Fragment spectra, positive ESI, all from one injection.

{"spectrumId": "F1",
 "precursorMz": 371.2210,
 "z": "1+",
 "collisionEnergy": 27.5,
 "peaks": [[105.070, 339, "C8H9+"], [107.086, 371, "C8H11+"], [121.101, 317, "C9H13+"], [133.101, 260, "C10H13+"], [135.117, 611, "C10H15+"], [203.106, 718, "C13H15O2+"], [217.086, 339, "C13H13O3+"], [249.112, 270, "C14H17O4+"], [271.132, 337, "C17H19O3+"], [371.221, 1000, "precursor"]]}
Assignment: Composition C23H31O4+; not identified further.

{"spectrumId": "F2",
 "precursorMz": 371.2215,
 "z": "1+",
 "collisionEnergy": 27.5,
 "peaks": [[105.070, 255, "C8H9+"], [107.086, 300, "C8H11+"], [121.101, 315, "C9H13+"], [133.101, 224, "C10H13+"], [135.117, 477, "C10H15+"], [161.096, 250, "C11H13O+"], [203.107, 584, "C13H15O2+"], [217.086, 248, "C13H13O3+"], [271.132, 464, "C17H19O3+"], [371.221, 1000, "precursor"]]}
Assignment: Composition C23H31O4+; not identified further.

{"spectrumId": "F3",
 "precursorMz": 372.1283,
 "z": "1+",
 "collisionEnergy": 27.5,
 "peaks": [[89.039, 40, "C7H5+"], [117.034, 49, "C8H5O+"], [135.044, 137, "C8H7O2+"], [145.028, 92, "C9H5O2+"], [163.039, 1000, "C9H7O3+"]]}
Assignment: Ion C16H22NO9+, likely [M+NH4]+ of C16H18O9; structure open. Class: Cinnamic acids and derivatives.
Candidates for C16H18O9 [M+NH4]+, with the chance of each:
Chlorogenic Acid, O=C(C=Cc1ccc(O)c(O)c1)OC1CC(O)(C(=O)O)CC(O)C1O 10%
other 90%

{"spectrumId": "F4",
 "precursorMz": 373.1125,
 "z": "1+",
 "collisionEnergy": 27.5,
 "peaks": [[85.029, 55, "C4H5O2+"], [95.050, 53, "C6H7O+"], [105.034, 1000, "C7H5O+"], [123.044, 47, "C7H7O2+"], [141.018, 53, "C6H5O4+"], [179.070, 298, "C10H11O3+"], [197.081, 170, "C10H13O4+"]]}
Assignment: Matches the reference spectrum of 6-(3-benzoyloxy-2-hydroxypropoxy)-3,4,5-trihydroxyoxane-2-carboxylic acid. Formula C16H20O10, ion [M+H]+, structure O=C(O)C1OC(OCC(O)COC(=O)c2ccccc2)C(O)C(O)C1O. Regioisomers cannot be ruled out by MS2. Belongs to Organic oxygen compounds > Organooxygen compounds.

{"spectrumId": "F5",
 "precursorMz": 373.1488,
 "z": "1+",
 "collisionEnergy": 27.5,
 "peaks": [[201.054, 446, "C12H9O3+"], [205.086, 461, "C12H13O3+"], [217.086, 359], [223.096, 523, "C12H15O4+"], [235.096, 1000, "C13H15O4+"], [253.107, 668, "C13H17O5+"], [277.107, 891, "C15H17O5+ (C2H8O4 lost)"], [289.107, 765, "C16H17O5+ (CH8O4 lost)"], [301.107, 373, "C17H17O5+ (H8O4 lost)"], [319.117, 367, "C17H19O6+ (3 H2O lost)"]]}
Assignment: Ion C17H25O9+, likely [M+H]+ of C17H24O9; structure open.

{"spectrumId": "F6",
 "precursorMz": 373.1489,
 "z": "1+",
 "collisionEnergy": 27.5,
 "peaks": [[147.044, 322, "C9H7O2+"], [205.086, 366, "C12H13O3+"], [217.086, 375], [223.096, 557, "C12H15O4+"], [235.096, 893, "C13H15O4+"], [253.107, 690, "C13H17O5+"], [277.107, 1000, "C15H17O5+ (C2H8O4 lost)"], [289.107, 743, "C16H17O5+ (CH8O4 lost)"], [301.107, 379, "C17H17O5+ (H8O4 lost)"], [319.118, 374, "C17H19O6+ (3 H2O lost)"]]}
Assignment: Ion C17H25O9+, likely [M+H]+ of C17H24O9; structure open.

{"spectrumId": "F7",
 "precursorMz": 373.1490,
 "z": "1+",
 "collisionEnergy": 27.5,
 "peaks": [[67.055, 99], [85.065, 263], [109.065, 81], [123.044, 92, "C7H7O2+"], [123.080, 40], [127.075, 115, "C7H11O2+"], [165.091, 91, "C10H13O2+"], [175.075, 41], [193.086, 383, "C11H13O3+"], [211.096, 1000, "C11H15O4+"]]}
Assignment: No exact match. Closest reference: Phloracetophenone 4'-O-glucoside, CC(=O)c1c(O)cc(OC2OC(CO)C(O)C(O)C2O)cc1O ([M+H]+ 331.1024), shifted by +42.0470 (+C3H6). Ion C17H25O9+, neutral C17H24O9. The link is tentative.

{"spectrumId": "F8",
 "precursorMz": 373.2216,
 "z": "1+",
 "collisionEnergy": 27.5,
 "peaks": [[85.029, 123, "C4H5O2+"], [95.086, 127, "C7H11+"], [109.101, 251, "C8H13+"], [119.086, 154, "C9H11+"], [133.101, 132, "C10H13+"], [135.117, 165, "C10H15+"], [137.096, 260, "C9H13O+"], [175.148, 251, "C13H19+"], [193.159, 193, "C13H21O+"], [211.169, 1000, "C13H23O2+"]]}
Assignment: Ion C19H33O7+, likely [M+H]+ of C19H32O7; structure open. Class: Fatty Acyls.

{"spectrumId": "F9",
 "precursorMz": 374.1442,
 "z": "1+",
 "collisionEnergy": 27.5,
 "peaks": [[85.029, 181, "C4H5O2+"], [117.034, 125, "C8H5O+"], [134.060, 66], [145.028, 429, "C9H5O2+"], [149.060, 66, "C9H9O2+"], [152.070, 499, "C8H10NO2+"], [163.039, 157, "C9H7O3+"], [177.055, 1000, "C10H9O3+"], [194.081, 562, "C10H12NO3+"], [195.065, 611, "C10H11O4+"]]}
Assignment: Composition C16H24NO9+; not identified further. Class: Organooxygen compounds.

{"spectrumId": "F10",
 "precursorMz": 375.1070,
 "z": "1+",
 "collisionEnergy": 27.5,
 "peaks": [[215.033, 82, "C12H7O4+"], [230.057, 76, "C13H10O4+•"], [258.052, 212, "C14H10O5+•"], [275.054, 130, "C14H11O6+"], [286.047, 261, "C15H10O6+•"], [290.041, 78, "C14H10O7+•"], [303.049, 447, "C15H11O7+ (C4H8O lost)"], [304.057, 278, "C15H12O7+•"], [305.064, 85], [375.107, 1000, "precursor"]]}
Assignment: Ion C19H19O8+, likely [M+H]+ of C19H18O8; structure open.

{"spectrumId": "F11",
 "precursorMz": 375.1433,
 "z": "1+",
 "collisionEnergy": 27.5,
 "peaks": [[69.071, 318, "C5H9+"], [231.065, 138, "C13H11O4+"], [243.065, 288, "C14H11O4+"], [259.060, 118, "C14H11O5+"], [271.060, 309, "C15H11O5+"], [287.055, 154, "C15H11O6+ (C5H12O lost)"], [289.070, 481, "C15H13O6+ (C5H10O lost)"], [339.122, 172, "C20H19O5+ (2 H2O lost)"], [357.133, 1000, "C20H21O6+ (H2O lost)"], [375.143, 233, "precursor"]]}
Assignment: Tentative composition C20H23O7+.

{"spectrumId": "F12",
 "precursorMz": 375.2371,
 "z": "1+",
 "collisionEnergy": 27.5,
 "peaks": [[69.034, 317, "C4H5O+"], [69.071, 365, "C5H9+"], [85.029, 736, "C4H5O2+"], [85.065, 277, "C5H9O+"], [95.086, 399, "C7H11+"], [121.101, 349, "C9H13+"], [177.164, 1000, "C13H21+"], [195.174, 440, "C13H23O+"], [213.185, 660, "C13H25O2+"], [299.054, 314]]}
Assignment: Composition C19H35O7+; not identified further.

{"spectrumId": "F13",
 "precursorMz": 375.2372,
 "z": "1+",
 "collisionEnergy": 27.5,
 "peaks": [[85.029, 379, "C4H5O2+"], [95.086, 567, "C7H11+"], [107.086, 466, "C8H11+"], [119.086, 363, "C9H11+"], [135.117, 346, "C10H15+"], [175.148, 397, "C13H19+"], [177.163, 673, "C13H21+"], [193.159, 532, "C13H21O+"], [211.169, 1000, "C13H23O2+"], [271.059, 319]]}
Assignment: Level 3: related to the [M+H]+ ion of 3,5,5-Trimethyl-4-[3-(beta-D-glucopyranosyloxy)butyl]-2-cyclohexene-1-one, CC1=CC(=O)CC(C)(C)C1CCC(C)OC1OC(CO)C(O)C(O)C1O, with +H2 (+2.0157 Da). So [M+H]+ of C19H34O7. The formula is firmer than the structure.

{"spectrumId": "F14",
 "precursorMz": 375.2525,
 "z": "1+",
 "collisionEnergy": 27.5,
 "peaks": [[57.071, 195, "C4H9+"], [81.070, 509, "C6H9+"], [165.055, 332, "C9H9O3+"], [167.070, 1000, "C9H11O3+"], [219.101, 427, "C13H15O3+"], [237.112, 486, "C13H17O4+"], [239.128, 193, "C13H19O4+"], [287.164, 147, "C18H23O3+ (C5H12O lost)"], [305.174, 150, "C18H25O4+ (C5H10 lost)"], [357.206, 717]]}
Assignment: Ion C23H35O4+, likely [M+H]+ of C23H34O4; structure open.

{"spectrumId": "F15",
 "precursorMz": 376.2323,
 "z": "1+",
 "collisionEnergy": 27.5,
 "peaks": [[55.055, 59, "C4H7+"], [69.071, 74, "C5H9+"], [81.070, 125, "C6H9+"], [83.086, 66, "C6H11+"], [85.029, 110, "C4H5O2+"], [95.086, 173, "C7H11+"], [119.086, 63, "C9H11+"], [161.132, 112, "C12H17+"], [214.180, 1000, "C12H24NO2+"], [376.233, 169, "precursor"]]}
Assignment: Ion C18H34NO7+, likely [M+H]+ of C18H33NO7; structure open.

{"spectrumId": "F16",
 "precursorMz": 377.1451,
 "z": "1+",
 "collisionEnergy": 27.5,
 "peaks": [[57.034, 71, "C3H5O+"], [69.034, 109, "C4H5O+"], [71.050, 34, "C4H7O+"], [99.044, 43, "C5H7O2+"], [172.087, 266, "C10H10N3+"], [198.066, 47, "C11H8N3O+"], [200.081, 45, "C11H10N3O+"], [216.077, 156, "C11H10N3O2+"], [243.087, 652], [377.145, 1000, "precursor"]]}
Assignment: Level 2: Riboflavin | C17H20N4O6 | [M+H]+ | C(O)(CO)C(O)C(O)Cn1c2nc(=O)[nH]c(=O)c-2nc2cc(C)c(C)cc21. (Organoheterocyclic compounds > Pteridines and derivatives).

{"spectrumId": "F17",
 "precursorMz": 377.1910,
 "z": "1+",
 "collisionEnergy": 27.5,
 "peaks": [[69.071, 55, "C5H9+"], [70.066, 59, "C4H8N+"], [95.086, 58, "C7H11+"], [136.112, 55, "C9H14N+"], [179.118, 213, "C10H15N2O+"], [181.086, 65, "C10H13O3+"], [197.128, 1000, "C10H17N2O2+"], [199.096, 56, "C10H15O4+"], [215.139, 747, "C10H19N2O3+"], [243.087, 74, "C11H15O6+"]]}
Assignment: Ion C16H29N2O8+, likely [M+H]+ of C16H28N2O8; structure open. Class: Fatty Acyls.
Candidates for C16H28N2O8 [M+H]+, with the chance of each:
CC1NC(=O)NC1CCCCCC(=O)OC1OC(CO)C(O)C(O)C1O (in silico) 15%
other 85%

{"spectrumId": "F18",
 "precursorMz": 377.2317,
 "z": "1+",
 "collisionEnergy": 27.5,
 "peaks": [[93.070, 108, "C7H9+"], [107.086, 85, "C8H11+"], [135.117, 99, "C10H15+"], [219.101, 302, "C13H15O3+"], [233.117, 146, "C14H17O3+"], [237.112, 273, "C13H17O4+"], [251.127, 195, "C14H19O4+"], [275.128, 167, "C16H19O4+"], [303.159, 136, "C18H23O4+ (C4H10O lost)"], [359.221, 1000, "C22H31O4+ (H2O lost)"]]}
Assignment: Composition C22H33O5+; not identified further.

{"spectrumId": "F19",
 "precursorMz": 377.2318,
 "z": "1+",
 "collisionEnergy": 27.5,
 "peaks": [[93.070, 98, "C7H9+"], [195.029, 132, "C9H7O5+"], [219.101, 327, "C13H15O3+"], [233.117, 190, "C14H17O3+"], [237.112, 446, "C13H17O4+"], [251.128, 308, "C14H19O4+"], [275.128, 138, "C16H19O4+"], [303.159, 191, "C18H23O4+ (C4H10O lost)"], [359.221, 1000, "C22H31O4+ (H2O lost)"], [377.232, 117, "precursor"]]}
Assignment: Composition C22H33O5+; not identified further.

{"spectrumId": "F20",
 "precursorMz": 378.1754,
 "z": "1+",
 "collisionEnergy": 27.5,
 "peaks": [[79.055, 85, "C6H7+"], [85.029, 131, "C4H5O2+"], [91.055, 56, "C7H7+"], [93.070, 71, "C7H9+"], [99.044, 102, "C5H7O2+"], [107.086, 361, "C8H11+"], [135.080, 333, "C9H11O+"], [163.075, 1000, "C10H11O2+"], [181.086, 897, "C10H13O3+"], [199.096, 475, "C10H15O4+"]]}
Assignment: Ion C16H28NO9+, likely [M+NH4]+ of C16H24O9; structure open.

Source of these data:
Species named by the depositors: Hypericum longistylum
MS platform: Q Exactive
Dataset: Reference metabolome of Hypericum longistylum, several tissues, redundant spectra removed
